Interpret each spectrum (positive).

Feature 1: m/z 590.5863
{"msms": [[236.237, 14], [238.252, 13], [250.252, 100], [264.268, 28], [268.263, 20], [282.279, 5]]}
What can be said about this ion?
Likely formula C39H77NO3 ([M+H-H2O]+, ion C39H76NO2+). Class: Sphingolipids. Observed at 63.4 min.
Peak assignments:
236.237 C16H30N+
238.252 C16H32N+
250.252 C17H32N+
264.268 C18H34N+
268.263 C17H34NO+
282.279 C18H36NO+

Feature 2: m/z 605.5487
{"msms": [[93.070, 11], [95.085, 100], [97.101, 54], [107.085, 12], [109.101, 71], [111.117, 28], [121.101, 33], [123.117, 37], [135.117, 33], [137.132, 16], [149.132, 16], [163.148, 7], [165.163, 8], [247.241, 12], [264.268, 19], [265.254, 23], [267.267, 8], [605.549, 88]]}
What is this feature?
The ion is C39H73O4+. Class: Glycerolipids. Observed at 63.9 min.
Peak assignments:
93.070 C7H9+
95.085 C7H11+
97.101 C7H13+
107.085 C8H11+
109.101 C8H13+
111.117 C8H15+
121.101 C9H13+
123.117 C9H15+
135.117 C10H15+
137.132 C10H17+
149.132 C11H17+
163.148 C12H19+
165.163 C12H21+
247.241 C18H31+
265.254 C18H33O+
267.267 C18H35O+
605.549 precursor

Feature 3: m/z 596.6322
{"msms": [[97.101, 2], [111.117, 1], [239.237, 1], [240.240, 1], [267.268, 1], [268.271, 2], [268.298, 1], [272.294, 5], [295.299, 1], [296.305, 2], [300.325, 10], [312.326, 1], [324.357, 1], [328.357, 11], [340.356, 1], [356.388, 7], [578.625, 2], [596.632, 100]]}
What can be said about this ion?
Ion C39H82NO2+; neutral C39H81NO2, RDBE 0; structure open. Observed at 64.4 min.
Peak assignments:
97.101 C7H13+
111.117 C8H15+
239.237 C16H31O+
267.268 C18H35O+
268.298 C18H38N+
272.294 C17H38NO+
295.299 C20H39O+
300.325 C19H42NO+
312.326 C20H42NO+
328.357 C21H46NO+
340.356 C22H46NO+
356.388 C23H50NO+
578.625 C39H80NO+ (loss of H2O)
596.632 precursor

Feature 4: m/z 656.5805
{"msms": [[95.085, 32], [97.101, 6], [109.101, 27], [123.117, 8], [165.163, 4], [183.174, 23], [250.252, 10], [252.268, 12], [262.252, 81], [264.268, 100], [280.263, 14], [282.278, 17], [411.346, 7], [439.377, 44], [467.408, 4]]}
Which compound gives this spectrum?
The ion is C39H78NO6+. Class: Glycerolipids. Observed at 64.6 min.
Peak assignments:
95.085 C7H11+
97.101 C7H13+
109.101 C8H13+
123.117 C9H15+
165.163 C12H21+
183.174 C12H23O+
250.252 C17H32N+
252.268 C17H34N+
262.252 C18H32N+
264.268 C18H34N+
280.263 C18H34NO+
282.278 C18H36NO+
411.346 C25H47O4+
439.377 C27H51O4+
467.408 C29H55O4+

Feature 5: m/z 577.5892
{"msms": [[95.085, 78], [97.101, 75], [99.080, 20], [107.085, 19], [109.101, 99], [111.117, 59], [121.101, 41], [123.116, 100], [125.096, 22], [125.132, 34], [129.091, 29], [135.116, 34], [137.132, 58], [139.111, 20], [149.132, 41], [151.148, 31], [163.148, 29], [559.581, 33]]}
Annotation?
Likely formula C39H76O2 ([M+H]+, ion C39H77O2+). Observed at 64.9 min.
Peak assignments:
95.085 C7H11+
97.101 C7H13+
99.080 C6H11O+
107.085 C8H11+
109.101 C8H13+
111.117 C8H15+
121.101 C9H13+
123.116 C9H15+
125.096 C8H13O+
125.132 C9H17+
129.091 C7H13O2+
135.116 C10H15+
137.132 C10H17+
139.111 C9H15O+
149.132 C11H17+
151.148 C11H19+
163.148 C12H19+
559.581 C39H75O+ (loss of H2O)

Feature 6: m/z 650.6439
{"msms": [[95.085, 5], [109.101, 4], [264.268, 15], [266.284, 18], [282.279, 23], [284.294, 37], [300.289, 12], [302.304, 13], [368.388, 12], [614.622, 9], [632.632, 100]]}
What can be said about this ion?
Likely formula C42H83NO3 ([M+H]+, ion C42H84NO3+). Observed at 65.1 min.
Peak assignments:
95.085 C7H11+
109.101 C8H13+
264.268 C18H34N+
266.284 C18H36N+
282.279 C18H36NO+
284.294 C18H38NO+
300.289 C18H38NO2+
302.304 C18H40NO2+
368.388 C24H50NO+
614.622 C42H80NO+ (loss of 2 H2O)
632.632 C42H82NO2+ (loss of H2O)

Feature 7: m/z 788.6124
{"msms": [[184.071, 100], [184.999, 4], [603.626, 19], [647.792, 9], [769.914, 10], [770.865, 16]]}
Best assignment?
Fragments are those of a phosphatidylcholine. Mass fits PC 36:1, C44H86NO8P, as [M+H]+. Observed at 66.7 min.
Peak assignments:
184.071 C5H15NO4P+
184.999 C7H6O4P+

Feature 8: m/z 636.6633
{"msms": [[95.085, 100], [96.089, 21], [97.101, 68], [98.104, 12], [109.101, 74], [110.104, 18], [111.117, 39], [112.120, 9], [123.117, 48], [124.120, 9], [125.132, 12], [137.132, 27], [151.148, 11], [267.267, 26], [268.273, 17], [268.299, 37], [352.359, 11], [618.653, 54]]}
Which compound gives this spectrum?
The ion is C42H86NO2+. Observed at 66.9 min.
Peak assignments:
95.085 C7H11+
97.101 C7H13+
109.101 C8H13+
111.117 C8H15+
123.117 C9H15+
125.132 C9H17+
137.132 C10H17+
151.148 C11H19+
267.267 C18H35O+
268.299 C18H38N+
352.359 C23H46NO+
618.653 C42H84NO+ (loss of H2O)

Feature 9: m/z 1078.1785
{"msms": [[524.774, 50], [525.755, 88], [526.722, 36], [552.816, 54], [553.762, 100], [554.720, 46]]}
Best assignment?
Unassigned. Observed at 68.1 min.

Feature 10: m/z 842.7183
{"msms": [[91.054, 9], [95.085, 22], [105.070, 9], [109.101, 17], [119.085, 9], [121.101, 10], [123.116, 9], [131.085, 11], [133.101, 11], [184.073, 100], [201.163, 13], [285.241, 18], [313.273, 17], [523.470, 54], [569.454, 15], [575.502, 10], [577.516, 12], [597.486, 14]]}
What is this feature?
Level 3: TG 50:5 | C53H92O6 | [M+NH4]+. Observed at 68.8 min.
Peak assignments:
91.054 C7H7+
95.085 C7H11+
105.070 C8H9+
109.101 C8H13+
119.085 C9H11+
121.101 C9H13+
123.116 C9H15+
131.085 C10H11+
133.101 C10H13+
201.163 C15H21+
285.241 C17H33O3+
313.273 C19H37O3+
523.470 C33H63O4+
569.454 C37H61O4+
575.502 C37H67O4+
577.516 C37H69O4+
597.486 C39H65O4+

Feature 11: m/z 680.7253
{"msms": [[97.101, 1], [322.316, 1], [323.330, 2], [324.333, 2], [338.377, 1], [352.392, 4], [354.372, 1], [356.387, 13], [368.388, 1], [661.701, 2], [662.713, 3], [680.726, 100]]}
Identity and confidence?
Formula only (level 4): ion C45H94NO2+; adduct uncertain. Observed at 69.3 min.
Peak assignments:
97.101 C7H13+
323.330 C22H43O+
338.377 C23H48N+
352.392 C24H50N+
354.372 C23H48NO+
356.387 C23H50NO+
368.388 C24H50NO+
662.713 C45H92NO+ (loss of H2O)
680.726 precursor

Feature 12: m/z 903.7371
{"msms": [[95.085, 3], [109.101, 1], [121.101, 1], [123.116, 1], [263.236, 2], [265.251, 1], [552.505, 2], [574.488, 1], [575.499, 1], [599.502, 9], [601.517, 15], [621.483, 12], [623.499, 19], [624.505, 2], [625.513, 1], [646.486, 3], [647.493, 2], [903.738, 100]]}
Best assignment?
Likely formula C57H100O6 ([M+Na]+, ion C57H100NaO6+). Class: Glycerolipids. Observed at 70.1 min.
Peak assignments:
95.085 C7H11+
109.101 C8H13+
121.101 C9H13+
123.116 C9H15+
903.738 precursor

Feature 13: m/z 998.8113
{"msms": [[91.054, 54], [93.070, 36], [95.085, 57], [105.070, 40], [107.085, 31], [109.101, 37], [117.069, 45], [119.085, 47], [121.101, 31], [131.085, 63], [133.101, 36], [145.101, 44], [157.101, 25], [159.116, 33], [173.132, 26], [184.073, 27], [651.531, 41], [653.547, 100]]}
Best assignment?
Level 3: TG 62:11 | C65H104O6 | [M+NH4]+. Only the total of carbons and double bonds is known. Observed at 70.1 min.
Peak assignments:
91.054 C7H7+
93.070 C7H9+
95.085 C7H11+
105.070 C8H9+
107.085 C8H11+
109.101 C8H13+
117.069 C9H9+
119.085 C9H11+
121.101 C9H13+
131.085 C10H11+
133.101 C10H13+
145.101 C11H13+
157.101 C12H13+
159.116 C12H15+
173.132 C13H17+
651.531 C43H71O4+
653.547 C43H73O4+

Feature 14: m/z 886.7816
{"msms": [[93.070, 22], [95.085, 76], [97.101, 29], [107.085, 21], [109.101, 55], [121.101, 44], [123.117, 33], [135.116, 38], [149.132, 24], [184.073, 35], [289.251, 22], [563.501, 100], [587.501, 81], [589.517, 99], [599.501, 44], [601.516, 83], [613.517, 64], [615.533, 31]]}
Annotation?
Level 3: TG 53:4 | C56H100O6 | [M+NH4]+. Sum composition; the individual chains are not resolved. Observed at 70.4 min.
Peak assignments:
93.070 C7H9+
95.085 C7H11+
97.101 C7H13+
107.085 C8H11+
109.101 C8H13+
121.101 C9H13+
123.117 C9H15+
135.116 C10H15+
149.132 C11H17+
289.251 C20H33O+
563.501 C36H67O4+
587.501 C38H67O4+
589.517 C38H69O4+
599.501 C39H67O4+
601.516 C39H69O4+
613.517 C40H69O4+
615.533 C40H71O4+

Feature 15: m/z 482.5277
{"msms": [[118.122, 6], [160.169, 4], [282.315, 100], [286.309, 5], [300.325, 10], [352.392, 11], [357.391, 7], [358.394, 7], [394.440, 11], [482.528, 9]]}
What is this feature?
The ion is C32H68NO+. Observed at 70.6 min.
Peak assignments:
118.122 C6H16NO+
160.169 C9H22NO+
282.315 C19H40N+
286.309 C18H40NO+
300.325 C19H42NO+
352.392 C24H50N+
394.440 C27H56N+ (loss of C5H12O)
482.528 precursor

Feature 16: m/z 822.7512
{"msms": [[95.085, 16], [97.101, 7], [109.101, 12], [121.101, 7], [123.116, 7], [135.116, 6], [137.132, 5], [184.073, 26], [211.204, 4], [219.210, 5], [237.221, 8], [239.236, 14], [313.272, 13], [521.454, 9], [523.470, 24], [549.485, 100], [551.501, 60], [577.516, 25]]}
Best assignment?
Level 3: TG 48:1 | C51H96O6 | [M+NH4]+. Observed at 70.6 min.
Peak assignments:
95.085 C7H11+
97.101 C7H13+
109.101 C8H13+
121.101 C9H13+
123.116 C9H15+
135.116 C10H15+
137.132 C10H17+
211.204 C14H27O+
219.210 C16H27+
237.221 C16H29O+
239.236 C16H31O+
313.272 C19H37O3+
521.454 C33H61O4+
523.470 C33H63O4+
549.485 C35H65O4+
551.501 C35H67O4+
577.516 C37H69O4+

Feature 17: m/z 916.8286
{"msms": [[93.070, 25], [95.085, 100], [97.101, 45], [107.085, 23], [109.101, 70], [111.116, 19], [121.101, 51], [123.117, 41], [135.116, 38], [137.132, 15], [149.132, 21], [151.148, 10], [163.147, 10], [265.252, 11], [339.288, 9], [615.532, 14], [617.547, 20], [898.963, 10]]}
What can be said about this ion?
Likely formula C58H106O6 ([M+NH4]+, ion C58H110NO6+). Observed at 71.7 min.
Peak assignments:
93.070 C7H9+
95.085 C7H11+
97.101 C7H13+
107.085 C8H11+
109.101 C8H13+
111.116 C8H15+
121.101 C9H13+
123.117 C9H15+
135.116 C10H15+
137.132 C10H17+
149.132 C11H17+
151.148 C11H19+
163.147 C12H19+
265.252 C18H33O+
339.288 C21H39O3+
615.532 C40H71O4+
617.547 C40H73O4+

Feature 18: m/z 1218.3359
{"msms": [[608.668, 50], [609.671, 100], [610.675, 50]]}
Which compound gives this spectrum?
No annotation. Observed at 72.0 min.

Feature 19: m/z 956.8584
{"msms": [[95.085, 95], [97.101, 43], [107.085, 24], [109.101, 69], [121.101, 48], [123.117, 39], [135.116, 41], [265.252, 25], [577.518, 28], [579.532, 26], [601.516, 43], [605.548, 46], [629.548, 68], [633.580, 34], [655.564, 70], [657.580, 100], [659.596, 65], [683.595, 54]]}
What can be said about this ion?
triacylglycerol; TG 58:4; C61H110O6; [M+NH4]+. Observed at 72.0 min.
Peak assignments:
95.085 C7H11+
97.101 C7H13+
107.085 C8H11+
109.101 C8H13+
121.101 C9H13+
123.117 C9H15+
135.116 C10H15+
265.252 C18H33O+
577.518 C37H69O4+
579.532 C37H71O4+
601.516 C39H69O4+
605.548 C39H73O4+
629.548 C41H73O4+
633.580 C41H77O4+
655.564 C43H75O4+
657.580 C43H77O4+
659.596 C43H79O4+
683.595 C45H79O4+

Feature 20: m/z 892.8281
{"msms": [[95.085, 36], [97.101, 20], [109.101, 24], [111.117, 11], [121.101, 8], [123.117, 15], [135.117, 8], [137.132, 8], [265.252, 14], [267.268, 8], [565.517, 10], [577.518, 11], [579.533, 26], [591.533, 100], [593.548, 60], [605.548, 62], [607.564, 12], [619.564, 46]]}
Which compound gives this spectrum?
Lipid: TG 53:1 (C56H106O6, [M+NH4]+). Observed at 72.1 min.
Peak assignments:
95.085 C7H11+
97.101 C7H13+
109.101 C8H13+
111.117 C8H15+
121.101 C9H13+
123.117 C9H15+
135.117 C10H15+
137.132 C10H17+
265.252 C18H33O+
267.268 C18H35O+
565.517 C36H69O4+
577.518 C37H69O4+
579.533 C37H71O4+
591.533 C38H71O4+
593.548 C38H73O4+
605.548 C39H73O4+
607.564 C39H75O4+
619.564 C40H75O4+

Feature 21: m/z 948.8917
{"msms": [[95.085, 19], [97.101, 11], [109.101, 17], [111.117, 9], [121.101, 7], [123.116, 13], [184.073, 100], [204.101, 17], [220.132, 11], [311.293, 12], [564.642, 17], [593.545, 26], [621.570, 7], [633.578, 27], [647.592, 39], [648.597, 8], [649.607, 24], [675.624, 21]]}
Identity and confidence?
triacylglycerol; TG 57:1; C60H114O6; [M+NH4]+. Observed at 72.7 min.
Peak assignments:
95.085 C7H11+
97.101 C7H13+
109.101 C8H13+
111.117 C8H15+
121.101 C9H13+
123.116 C9H15+
204.101 C12H14NO2+
220.132 C13H18NO2+
311.293 C20H39O2+
564.642 C39H82N+
593.545 C38H73O4+
633.578 C41H77O4+
647.592 C42H79O4+
649.607 C42H81O4+
675.624 C44H83O4+

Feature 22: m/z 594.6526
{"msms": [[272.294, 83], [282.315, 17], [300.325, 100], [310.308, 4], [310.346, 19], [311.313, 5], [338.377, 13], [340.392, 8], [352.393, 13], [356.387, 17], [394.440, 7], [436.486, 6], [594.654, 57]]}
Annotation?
The ion is C40H84NO+. Observed at 73.1 min.
Peak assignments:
272.294 C17H38NO+
282.315 C19H40N+
300.325 C19H42NO+
310.346 C21H44N+
338.377 C23H48N+
340.392 C23H50N+
352.393 C24H50N+
356.387 C23H50NO+
394.440 C27H56N+
436.486 C30H62N+
594.654 precursor

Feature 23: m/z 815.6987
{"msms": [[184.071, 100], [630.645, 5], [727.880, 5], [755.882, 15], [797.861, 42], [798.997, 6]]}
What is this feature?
sphingomyelin; SM 42:1;O2; C47H95N2O6P; [M+H]+. Observed at 85.8 min.

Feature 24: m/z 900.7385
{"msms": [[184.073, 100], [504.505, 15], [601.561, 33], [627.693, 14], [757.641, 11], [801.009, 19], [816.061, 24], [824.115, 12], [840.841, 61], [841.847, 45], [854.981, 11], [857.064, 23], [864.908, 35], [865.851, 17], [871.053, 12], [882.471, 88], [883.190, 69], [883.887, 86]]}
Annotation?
Lipid: PC 44:1 (C52H102NO8P, [M+H]+). Observed at 88.8 min.
Peak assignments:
184.073 C5H15NO4P+

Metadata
Species: Homo sapiens
Mass spectrometer: LTQ Orbitrap Velos
Treatment: icMERS-CoV infection
Time: 24 h
Material: primary lung fibroblasts
Method: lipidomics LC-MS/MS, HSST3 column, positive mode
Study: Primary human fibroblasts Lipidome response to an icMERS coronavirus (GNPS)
